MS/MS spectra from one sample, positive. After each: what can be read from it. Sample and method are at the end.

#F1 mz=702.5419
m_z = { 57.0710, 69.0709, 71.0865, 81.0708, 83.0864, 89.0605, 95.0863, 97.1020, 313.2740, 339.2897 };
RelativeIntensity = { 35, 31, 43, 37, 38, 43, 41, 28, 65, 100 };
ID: The ion is C39H77NO7P+. Class: Glycerophospholipids. tR 947 s.
Peaks: 339.2897 = C21H39O3+; 313.2740 = C19H37O3+; 97.1020 = C7H13+; 95.0863 = C7H11+; 83.0864 = C6H11+; 81.0708 = C6H9+; 71.0865 = C5H11+; 69.0709 = C5H9+; 57.0710 = C4H9+

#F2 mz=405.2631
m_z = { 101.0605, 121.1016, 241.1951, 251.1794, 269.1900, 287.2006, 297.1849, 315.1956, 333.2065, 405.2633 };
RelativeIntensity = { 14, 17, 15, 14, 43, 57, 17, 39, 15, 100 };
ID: The ion is C24H37O5+. Class: Prenol lipids. tR 949 s.
Peaks: 405.2633 = C24H37O5+ precursor; 333.2065 = C20H29O4+ loss of C4H8O; 315.1956 = C20H27O3+ loss of C4H10O2; 287.2006 = C19H27O2+; 269.1900 = C19H25O+; 241.1951 = C18H25+; 121.1016 = C9H13+; 101.0605 = C5H9O2+

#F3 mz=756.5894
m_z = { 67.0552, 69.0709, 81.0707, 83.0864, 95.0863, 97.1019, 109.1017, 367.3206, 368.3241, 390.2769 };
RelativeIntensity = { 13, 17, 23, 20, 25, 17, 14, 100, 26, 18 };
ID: Ion C43H83NO7P+, likely [M+H]+ of C43H82NO7P; structure open. Class: Glycerophospholipids. tR 949 s.
Peaks: 390.2769 = C20H41NO4P+; 367.3206 = C23H43O3+; 109.1017 = C8H13+; 97.1019 = C7H13+; 95.0863 = C7H11+; 83.0864 = C6H11+; 81.0707 = C6H9+; 69.0709 = C5H9+; 67.0552 = C5H7+

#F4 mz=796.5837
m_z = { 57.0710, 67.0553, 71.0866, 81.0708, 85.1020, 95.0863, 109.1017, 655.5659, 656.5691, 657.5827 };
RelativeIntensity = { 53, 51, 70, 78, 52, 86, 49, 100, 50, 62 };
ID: phosphatidylethanolamine; PE 40:4; C45H82NO8P; [M+H]+. tR 949 s.
Peaks: 657.5827 = C43H77O4+; 655.5659 = C43H75O4+; 109.1017 = C8H13+; 95.0863 = C7H11+; 85.1020 = C6H13+; 81.0708 = C6H9+; 71.0866 = C5H11+; 67.0553 = C5H7+; 57.0710 = C4H9+

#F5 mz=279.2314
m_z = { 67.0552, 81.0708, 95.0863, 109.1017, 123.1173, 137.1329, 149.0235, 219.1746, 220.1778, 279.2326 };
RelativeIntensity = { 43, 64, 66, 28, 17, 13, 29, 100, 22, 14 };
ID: The ion is C18H31O2+. tR 949 s.
Peaks: 279.2326 = C18H31O2+ precursor; 219.1746 = C15H23O+ loss of C3H8O; 137.1329 = C10H17+; 123.1173 = C9H15+; 109.1017 = C8H13+; 95.0863 = C7H11+; 81.0708 = C6H9+; 67.0552 = C5H7+

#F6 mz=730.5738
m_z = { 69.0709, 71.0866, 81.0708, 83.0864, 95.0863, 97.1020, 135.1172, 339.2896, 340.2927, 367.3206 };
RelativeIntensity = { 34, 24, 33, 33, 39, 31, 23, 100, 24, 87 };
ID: The ion is C41H81NO7P+. Class: Glycerophospholipids. tR 951 s.
Peaks: 367.3206 = C23H43O3+; 339.2896 = C21H39O3+; 135.1172 = C10H15+; 97.1020 = C7H13+; 95.0863 = C7H11+; 83.0864 = C6H11+; 81.0708 = C6H9+; 71.0866 = C5H11+; 69.0709 = C5H9+

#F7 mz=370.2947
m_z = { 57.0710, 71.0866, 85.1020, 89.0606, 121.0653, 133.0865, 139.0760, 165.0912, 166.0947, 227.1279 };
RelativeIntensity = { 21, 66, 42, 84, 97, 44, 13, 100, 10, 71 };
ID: Ion C21H40NO4+, likely [M+NH4]+ of C21H36O4; structure open. tR 952 s.
Chance of each structure for C21H36O4 [M+NH4]+: 0.29 CCCCCCC(C)(C)c1ccc(OCCOCCOCCO)cc1; 0.71 other
Peaks: 227.1279 = C12H19O4+; 165.0912 = C10H13O2+; 139.0760 = C8H11O2+; 85.1020 = C6H13+; 71.0866 = C5H11+; 57.0710 = C4H9+

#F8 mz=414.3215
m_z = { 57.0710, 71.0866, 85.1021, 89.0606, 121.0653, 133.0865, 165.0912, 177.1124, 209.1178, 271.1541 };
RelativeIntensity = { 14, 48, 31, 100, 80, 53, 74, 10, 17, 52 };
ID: The ion is C23H44NO5+. tR 952 s.
Peaks: 271.1541 = C14H23O5+; 209.1178 = C12H17O3+; 165.0912 = C10H13O2+; 85.1021 = C6H13+; 71.0866 = C5H11+; 57.0710 = C4H9+

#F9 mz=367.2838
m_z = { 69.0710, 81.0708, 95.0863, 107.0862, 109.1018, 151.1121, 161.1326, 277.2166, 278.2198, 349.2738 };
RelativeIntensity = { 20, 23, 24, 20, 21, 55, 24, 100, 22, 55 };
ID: The ion is C22H39O4+. tR 955 s.
Peaks: 349.2738 = C22H37O3+ loss of H2O; 277.2166 = C18H29O2+ loss of C4H10O2; 161.1326 = C12H17+; 151.1121 = C10H15O+; 109.1018 = C8H13+; 107.0862 = C8H11+; 95.0863 = C7H11+; 81.0708 = C6H9+; 69.0710 = C5H9+

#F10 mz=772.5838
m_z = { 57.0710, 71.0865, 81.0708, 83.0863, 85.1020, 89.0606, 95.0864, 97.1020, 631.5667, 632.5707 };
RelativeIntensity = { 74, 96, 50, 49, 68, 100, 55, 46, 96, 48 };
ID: The ion is C43H83NO8P+. Class: Glycerophospholipids. tR 956 s.
Peaks: 631.5667 = C41H75O4+; 97.1020 = C7H13+; 95.0864 = C7H11+; 85.1020 = C6H13+; 83.0863 = C6H11+; 81.0708 = C6H9+; 71.0865 = C5H11+; 57.0710 = C4H9+

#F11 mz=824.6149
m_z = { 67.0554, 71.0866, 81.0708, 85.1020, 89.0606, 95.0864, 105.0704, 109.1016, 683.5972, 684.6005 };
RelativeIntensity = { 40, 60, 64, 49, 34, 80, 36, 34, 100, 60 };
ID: The ion is C47H87NO8P+. tR 956 s.
Peaks: 683.5972 = C45H79O4+; 109.1016 = C8H13+; 105.0704 = C8H9+; 95.0864 = C7H11+; 85.1020 = C6H13+; 81.0708 = C6H9+; 71.0866 = C5H11+; 67.0554 = C5H7+

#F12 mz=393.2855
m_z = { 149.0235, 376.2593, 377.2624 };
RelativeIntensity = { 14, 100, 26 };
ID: Tentative composition C21H37N4O3+. tR 957 s.
Chance of each structure for C21H33N3O3 [M+NH4]+: 0.25 CC(C)(C)C(=O)Nc1cc(NC(=O)C(C)(C)C)cc(NC(=O)C(C)(C)C)c1; 0.75 other
Peaks: 376.2593 = C21H34N3O3+ loss of NH3; 149.0235 = C8H5O3+

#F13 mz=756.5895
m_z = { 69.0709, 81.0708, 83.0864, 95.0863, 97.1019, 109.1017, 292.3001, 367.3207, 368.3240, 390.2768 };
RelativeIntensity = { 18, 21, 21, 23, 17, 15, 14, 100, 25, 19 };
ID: Ion C43H83NO7P+, likely [M+H]+ of C43H82NO7P; structure open. Class: Glycerophospholipids. tR 960 s.
Peaks: 390.2768 = C20H41NO4P+; 367.3207 = C23H43O3+; 292.3001 = C20H38N+; 109.1017 = C8H13+; 97.1019 = C7H13+; 95.0863 = C7H11+; 83.0864 = C6H11+; 81.0708 = C6H9+; 69.0709 = C5H9+

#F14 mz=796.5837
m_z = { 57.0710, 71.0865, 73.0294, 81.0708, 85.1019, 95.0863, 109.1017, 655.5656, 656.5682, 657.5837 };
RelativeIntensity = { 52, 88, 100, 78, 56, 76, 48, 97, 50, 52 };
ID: Level 3: PE 40:4 | C45H82NO8P | [M+H]+. Only the total of carbons and double bonds is known. tR 960 s.
Peaks: 657.5837 = C43H77O4+; 655.5656 = C43H75O4+; 109.1017 = C8H13+; 95.0863 = C7H11+; 85.1019 = C6H13+; 81.0708 = C6H9+; 73.0294 = C3H5O2+; 71.0865 = C5H11+; 57.0710 = C4H9+

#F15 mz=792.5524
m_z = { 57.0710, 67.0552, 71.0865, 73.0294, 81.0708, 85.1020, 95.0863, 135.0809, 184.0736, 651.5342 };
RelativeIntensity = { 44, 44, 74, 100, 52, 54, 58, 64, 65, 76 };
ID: The ion is C45H79NO8P+. Class: Glycerophospholipids. tR 961 s.
Peaks: 184.0736 = C5H15NO4P+; 95.0863 = C7H11+; 85.1020 = C6H13+; 81.0708 = C6H9+; 73.0294 = C3H5O2+; 71.0865 = C5H11+; 67.0552 = C5H7+; 57.0710 = C4H9+

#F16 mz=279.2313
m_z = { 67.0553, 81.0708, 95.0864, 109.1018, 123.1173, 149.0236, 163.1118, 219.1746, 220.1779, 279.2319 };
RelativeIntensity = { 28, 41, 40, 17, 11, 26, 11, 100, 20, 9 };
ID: The ion is C18H31O2+. tR 961 s.
Peaks: 279.2319 = C18H31O2+ precursor; 219.1746 = C15H23O+ loss of C3H8O; 163.1118 = C11H15O+; 123.1173 = C9H15+; 109.1018 = C8H13+; 95.0864 = C7H11+; 81.0708 = C6H9+; 67.0553 = C5H7+

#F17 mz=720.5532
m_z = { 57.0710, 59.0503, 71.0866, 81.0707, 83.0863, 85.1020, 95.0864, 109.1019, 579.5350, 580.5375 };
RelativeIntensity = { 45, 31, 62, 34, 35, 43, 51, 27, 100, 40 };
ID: The ion is C39H79NO8P+. Class: Glycerophospholipids. tR 961 s.
Peaks: 579.5350 = C37H71O4+; 109.1019 = C8H13+; 95.0864 = C7H11+; 85.1020 = C6H13+; 83.0863 = C6H11+; 81.0707 = C6H9+; 71.0866 = C5H11+; 59.0503 = C3H7O+; 57.0710 = C4H9+

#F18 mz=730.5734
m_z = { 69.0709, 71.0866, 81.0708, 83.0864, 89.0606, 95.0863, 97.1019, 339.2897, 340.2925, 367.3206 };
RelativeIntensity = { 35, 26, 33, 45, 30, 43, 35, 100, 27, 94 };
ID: The ion is C41H81NO7P+. Class: Glycerophospholipids. tR 961 s.
Peaks: 367.3206 = C23H43O3+; 339.2897 = C21H39O3+; 97.1019 = C7H13+; 95.0863 = C7H11+; 83.0864 = C6H11+; 81.0708 = C6H9+; 71.0866 = C5H11+; 69.0709 = C5H9+

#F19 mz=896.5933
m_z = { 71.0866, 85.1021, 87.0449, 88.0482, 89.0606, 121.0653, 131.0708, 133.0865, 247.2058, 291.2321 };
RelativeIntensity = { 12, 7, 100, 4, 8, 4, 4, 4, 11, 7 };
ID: Ion C45H86NO16+, likely [M+NH4]+ of C45H82O16; structure open. tR 963 s.
Chance of each structure for C45H82O16 [M+NH4]+: 0.22 CCCCCCCCCc1ccc(OCCOCCOCCOCCOCCOCCOCCOCCOCCOCCOCCOCCOCCOCCOC(C)=O)cc1 (in silico); 0.78 other
Peaks: 291.2321 = C19H31O2+; 247.2058 = C17H27O+; 131.0708 = C6H11O3+; 89.0606 = C4H9O2+; 87.0449 = C4H7O2+; 85.1021 = C6H13+; 71.0866 = C5H11+

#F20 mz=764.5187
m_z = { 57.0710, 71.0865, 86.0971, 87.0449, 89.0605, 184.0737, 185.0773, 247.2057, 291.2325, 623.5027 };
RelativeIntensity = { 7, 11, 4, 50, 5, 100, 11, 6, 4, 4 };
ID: Precursor ion composition C43H75NO8P+; no structure assigned. tR 966 s.
Peaks: 291.2325 = C19H31O2+; 247.2057 = C17H27O+; 184.0737 = C5H15NO4P+; 87.0449 = C4H7O2+; 86.0971 = C5H12N+; 71.0865 = C5H11+; 57.0710 = C4H9+

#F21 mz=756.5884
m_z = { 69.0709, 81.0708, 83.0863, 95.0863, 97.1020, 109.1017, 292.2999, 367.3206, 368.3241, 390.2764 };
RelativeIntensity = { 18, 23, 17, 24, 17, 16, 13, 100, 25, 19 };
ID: Ion C43H83NO7P+, likely [M+H]+ of C43H82NO7P; structure open. Class: Glycerophospholipids. tR 970 s.
Peaks: 390.2764 = C20H41NO4P+; 367.3206 = C23H43O3+; 292.2999 = C20H38N+; 109.1017 = C8H13+; 97.1020 = C7H13+; 95.0863 = C7H11+; 83.0863 = C6H11+; 81.0708 = C6H9+; 69.0709 = C5H9+

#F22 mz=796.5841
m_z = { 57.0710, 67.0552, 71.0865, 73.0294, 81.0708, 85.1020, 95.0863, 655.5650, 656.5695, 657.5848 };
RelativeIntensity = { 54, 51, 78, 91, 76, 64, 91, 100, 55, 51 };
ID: Fragments are those of a phosphatidylethanolamine. Mass fits PE 40:4, C45H82NO8P, as [M+H]+. tR 971 s.
Peaks: 657.5848 = C43H77O4+; 655.5650 = C43H75O4+; 95.0863 = C7H11+; 85.1020 = C6H13+; 81.0708 = C6H9+; 73.0294 = C3H5O2+; 71.0865 = C5H11+; 67.0552 = C5H7+; 57.0710 = C4H9+

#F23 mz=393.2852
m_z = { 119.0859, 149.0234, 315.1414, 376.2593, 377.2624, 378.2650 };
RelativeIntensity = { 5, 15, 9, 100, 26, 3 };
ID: Tentative composition C21H37N4O3+. tR 971 s.
Chance of each structure for C21H33N3O3 [M+NH4]+: 0.25 CC(C)(C)C(=O)Nc1cc(NC(=O)C(C)(C)C)cc(NC(=O)C(C)(C)C)c1; 0.75 other
Peaks: 376.2593 = C21H34N3O3+ loss of NH3; 149.0234 = C8H5O3+; 119.0859 = C9H11+

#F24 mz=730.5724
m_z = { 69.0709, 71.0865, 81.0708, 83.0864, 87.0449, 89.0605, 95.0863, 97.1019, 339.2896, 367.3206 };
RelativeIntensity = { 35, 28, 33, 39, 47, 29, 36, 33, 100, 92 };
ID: The ion is C41H81NO7P+. Class: Glycerophospholipids. tR 972 s.
Peaks: 367.3206 = C23H43O3+; 339.2896 = C21H39O3+; 97.1019 = C7H13+; 95.0863 = C7H11+; 87.0449 = C4H7O2+; 83.0864 = C6H11+; 81.0708 = C6H9+; 71.0865 = C5H11+; 69.0709 = C5H9+

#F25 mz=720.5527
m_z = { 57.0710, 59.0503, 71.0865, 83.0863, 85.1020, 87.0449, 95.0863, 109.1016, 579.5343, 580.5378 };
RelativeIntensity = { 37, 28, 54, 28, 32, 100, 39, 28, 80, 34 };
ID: The ion is C39H79NO8P+. tR 972 s.
Peaks: 579.5343 = C37H71O4+; 109.1016 = C8H13+; 95.0863 = C7H11+; 87.0449 = C4H7O2+; 85.1020 = C6H13+; 83.0863 = C6H11+; 71.0865 = C5H11+; 59.0503 = C3H7O+; 57.0710 = C4H9+

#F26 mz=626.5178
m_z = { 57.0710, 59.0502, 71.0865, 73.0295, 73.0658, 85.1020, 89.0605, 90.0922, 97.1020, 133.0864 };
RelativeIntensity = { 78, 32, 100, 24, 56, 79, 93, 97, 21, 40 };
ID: The ion is C33H72NO9+. Class: Organooxygen compounds. tR 972 s.
Peaks: 97.1020 = C7H13+; 85.1020 = C6H13+; 73.0658 = C4H9O+; 73.0295 = C3H5O2+; 71.0865 = C5H11+; 59.0502 = C3H7O+; 57.0710 = C4H9+

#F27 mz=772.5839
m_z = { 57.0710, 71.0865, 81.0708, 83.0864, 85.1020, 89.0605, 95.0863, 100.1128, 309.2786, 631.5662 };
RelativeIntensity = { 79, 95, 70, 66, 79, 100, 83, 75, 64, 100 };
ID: The ion is C43H83NO8P+. Class: Glycerophospholipids. tR 978 s.
Peaks: 631.5662 = C41H75O4+; 309.2786 = C20H37O2+; 100.1128 = C6H14N+; 95.0863 = C7H11+; 85.1020 = C6H13+; 83.0864 = C6H11+; 81.0708 = C6H9+; 71.0865 = C5H11+; 57.0710 = C4H9+

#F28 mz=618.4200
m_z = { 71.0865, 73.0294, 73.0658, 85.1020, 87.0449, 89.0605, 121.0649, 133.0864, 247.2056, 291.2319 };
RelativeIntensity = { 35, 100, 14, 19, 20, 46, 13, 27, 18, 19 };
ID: Tentative composition C32H60NO10+. tR 980 s.
Peaks: 291.2319 = C19H31O2+; 247.2056 = C17H27O+; 133.0864 = C6H13O3+; 89.0605 = C4H9O2+; 87.0449 = C4H7O2+; 85.1020 = C6H13+; 73.0658 = C4H9O+; 73.0294 = C3H5O2+; 71.0865 = C5H11+

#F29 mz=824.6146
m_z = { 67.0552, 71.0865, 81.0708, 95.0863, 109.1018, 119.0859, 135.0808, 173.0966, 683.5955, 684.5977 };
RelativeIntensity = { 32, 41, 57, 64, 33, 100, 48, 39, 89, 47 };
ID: The ion is C47H87NO8P+. Class: Glycerophospholipids. tR 980 s.
Peaks: 684.5977 = C44H78NO4+; 173.0966 = C12H13O+; 119.0859 = C9H11+; 109.1018 = C8H13+; 95.0863 = C7H11+; 81.0708 = C6H9+; 71.0865 = C5H11+; 67.0552 = C5H7+

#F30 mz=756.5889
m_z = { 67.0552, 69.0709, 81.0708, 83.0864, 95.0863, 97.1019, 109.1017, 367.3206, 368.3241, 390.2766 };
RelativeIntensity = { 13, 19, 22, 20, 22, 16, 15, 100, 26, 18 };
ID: Ion C43H83NO7P+, likely [M+H]+ of C43H82NO7P; structure open. Class: Glycerophospholipids. tR 981 s.
Peaks: 390.2766 = C20H41NO4P+; 367.3206 = C23H43O3+; 109.1017 = C8H13+; 97.1019 = C7H13+; 95.0863 = C7H11+; 83.0864 = C6H11+; 81.0708 = C6H9+; 69.0709 = C5H9+; 67.0552 = C5H7+

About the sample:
Source: Fusarium fujikuroi
Mass spectrometer: Q Exactive
Run details: treatment: conditioned medium of R. solanacearum GMI1000 (ralsolamycin producer); medium: low-nitrogen ICI medium (6 mM NH4NO3); material: culture extract
Data set: Fusarium
Repository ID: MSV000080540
